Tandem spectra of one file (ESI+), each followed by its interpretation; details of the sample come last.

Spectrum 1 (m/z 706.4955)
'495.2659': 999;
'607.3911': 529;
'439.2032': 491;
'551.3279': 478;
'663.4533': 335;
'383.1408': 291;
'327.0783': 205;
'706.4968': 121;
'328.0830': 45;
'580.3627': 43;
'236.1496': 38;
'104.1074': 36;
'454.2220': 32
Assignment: Unassigned. RT 12.5 min.

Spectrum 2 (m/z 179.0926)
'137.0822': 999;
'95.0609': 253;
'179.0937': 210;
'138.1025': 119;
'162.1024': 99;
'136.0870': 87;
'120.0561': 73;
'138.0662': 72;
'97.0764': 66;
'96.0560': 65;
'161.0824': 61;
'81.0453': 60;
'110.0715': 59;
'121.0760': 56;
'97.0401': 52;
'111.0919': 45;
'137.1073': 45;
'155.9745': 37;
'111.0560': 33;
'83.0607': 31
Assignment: Ion formula C8H11N4O+; adduct and structure open. Estimated probability 0.96. RT 12.6 min.
Fragment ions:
m/z 81.0453 C4H5N2+ loss of C4H6N2O
m/z 95.0609 C5H7N2+ loss of C3H4N2O
m/z 96.0560 C4H6N3+ loss of C4H5NO
m/z 97.0401 C4H5N2O+ loss of C4H6N2
m/z 97.0764 C5H9N2+ loss of C3H2N2O
m/z 110.0715 C5H8N3+ loss of C3H3NO
m/z 111.0919 C6H11N2+ loss of C2N2O
m/z 120.0561 C6H6N3+ loss of C2H5NO
m/z 121.0760 C7H9N2+ loss of CH2N2O
m/z 136.0870 C7H10N3+ loss of HNCO
m/z 137.0822 C6H9N4+ loss of C2H2O
m/z 138.0662 C6H8N3O+ loss of C2H3N
m/z 161.0824 C8H9N4+ loss of H2O
m/z 179.0937 C8H11N4O+ (precursor)

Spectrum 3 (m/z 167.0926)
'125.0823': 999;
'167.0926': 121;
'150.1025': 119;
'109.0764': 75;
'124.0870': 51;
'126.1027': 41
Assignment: Ion formula C7H11N4O+; adduct and structure open. Class: Organonitrogen compounds. Estimated probability 0.98. RT 12.6 min.
Fragment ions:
m/z 109.0764 C6H9N2+ loss of CH2N2O
m/z 124.0870 C6H10N3+ loss of HNCO
m/z 125.0823 C5H9N4+ loss of C2H2O
m/z 167.0926 C7H11N4O+ (precursor)

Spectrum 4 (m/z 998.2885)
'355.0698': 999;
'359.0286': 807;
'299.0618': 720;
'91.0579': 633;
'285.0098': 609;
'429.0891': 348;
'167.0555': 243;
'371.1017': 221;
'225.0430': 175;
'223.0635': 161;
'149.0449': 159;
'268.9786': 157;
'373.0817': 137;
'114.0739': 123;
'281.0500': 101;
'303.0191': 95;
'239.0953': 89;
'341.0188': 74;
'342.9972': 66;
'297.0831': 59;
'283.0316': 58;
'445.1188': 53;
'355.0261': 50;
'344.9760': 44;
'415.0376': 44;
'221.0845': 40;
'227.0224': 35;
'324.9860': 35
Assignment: No annotation. RT 12.9 min.

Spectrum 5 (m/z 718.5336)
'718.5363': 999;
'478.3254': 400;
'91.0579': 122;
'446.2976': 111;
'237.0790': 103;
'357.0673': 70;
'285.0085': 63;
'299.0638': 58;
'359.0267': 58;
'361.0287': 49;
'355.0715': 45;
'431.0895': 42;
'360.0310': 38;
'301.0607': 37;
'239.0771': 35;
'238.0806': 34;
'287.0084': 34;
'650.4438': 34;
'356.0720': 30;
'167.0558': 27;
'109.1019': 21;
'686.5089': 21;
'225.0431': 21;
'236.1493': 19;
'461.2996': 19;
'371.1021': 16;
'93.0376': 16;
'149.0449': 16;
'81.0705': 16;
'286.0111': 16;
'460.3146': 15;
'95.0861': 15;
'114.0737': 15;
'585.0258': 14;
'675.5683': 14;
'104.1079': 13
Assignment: Not annotated. RT 13.0 min.

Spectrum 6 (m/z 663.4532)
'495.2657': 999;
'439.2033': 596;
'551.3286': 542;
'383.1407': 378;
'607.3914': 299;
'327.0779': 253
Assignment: [M+H]+ of Tris(2,4-di-tert-butylphenyl)phosphate (C42H63O4P); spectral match. c1cc(OP(=O)(Oc2ccc(C(C)(C)C)cc2C(C)(C)C)Oc2ccc(C(C)(C)C)cc2C(C)(C)C)c(C(C)(C)C)cc1C(C)(C)C. Class: Organic acids and derivatives > Organic phosphoric acids and derivatives. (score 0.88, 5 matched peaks). RT 13.0 min.
Fragment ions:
m/z 383.1407 C22H24O4P+
m/z 439.2033 C26H32O4P+
m/z 495.2657 C30H40O4P+
m/z 551.3286 C34H48O4P+
m/z 607.3914 C38H56O4P+ loss of C4H8

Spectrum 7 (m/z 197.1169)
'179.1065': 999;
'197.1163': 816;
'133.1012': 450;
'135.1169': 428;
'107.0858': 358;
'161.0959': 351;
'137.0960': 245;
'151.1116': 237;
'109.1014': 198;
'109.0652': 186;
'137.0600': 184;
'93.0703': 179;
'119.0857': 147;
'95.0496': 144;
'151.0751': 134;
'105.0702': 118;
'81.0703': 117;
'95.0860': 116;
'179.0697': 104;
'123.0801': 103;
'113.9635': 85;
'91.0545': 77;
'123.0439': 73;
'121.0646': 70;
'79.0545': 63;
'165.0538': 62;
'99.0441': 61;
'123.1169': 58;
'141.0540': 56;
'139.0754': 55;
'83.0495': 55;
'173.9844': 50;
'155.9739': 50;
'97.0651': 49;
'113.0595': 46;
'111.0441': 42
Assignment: [M+H]+ of C11H16O3. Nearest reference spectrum Loliolide, CC1(C)CC(O)CC2(C)OC(=O)C=C12; the fit is partial, so an isomer is as likely. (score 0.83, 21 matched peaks). RT 13.7 min.
Fragment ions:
m/z 79.0545 C6H7+
m/z 81.0703 C6H9+
m/z 83.0495 C5H7O+
m/z 91.0545 C7H7+
m/z 93.0703 C7H9+
m/z 95.0496 C6H7O+
m/z 95.0860 C7H11+
m/z 99.0441 C5H7O2+ loss of C6H10O
m/z 105.0702 C8H9+ loss of C3H8O3
m/z 107.0858 C8H11+ loss of C3H6O3
m/z 109.0652 C7H9O+ loss of C4H8O2
m/z 109.1014 C8H13+ loss of C3H4O3
m/z 113.0595 C6H9O2+ loss of C5H8O
m/z 119.0857 C9H11+ loss of C2H6O3
m/z 121.0646 C8H9O+ loss of C3H8O2
m/z 123.0439 C7H7O2+ loss of C4H10O
m/z 123.0801 C8H11O+ loss of C3H6O2
m/z 123.1169 C9H15+ loss of C2H2O3
m/z 135.1169 C10H15+ loss of CH2O3
m/z 137.0600 C8H9O2+ loss of C3H8O
m/z 137.0960 C9H13O+ loss of C2H4O2
m/z 151.0751 C9H11O2+ loss of C2H6O
m/z 151.1116 C10H15O+ loss of CH2O2
m/z 161.0959 C11H13O+ loss of 2 H2O
m/z 179.1065 C11H15O2+ loss of H2O
m/z 197.1163 C11H17O3+ (precursor)

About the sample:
Source given for the study: environmental samples
Instrument: Q Exactive
Preparation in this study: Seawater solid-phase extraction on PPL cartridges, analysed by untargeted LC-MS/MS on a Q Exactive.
Sample metadata: extract: PPL solid-phase extraction; material: coastal sea water DOM
Dataset: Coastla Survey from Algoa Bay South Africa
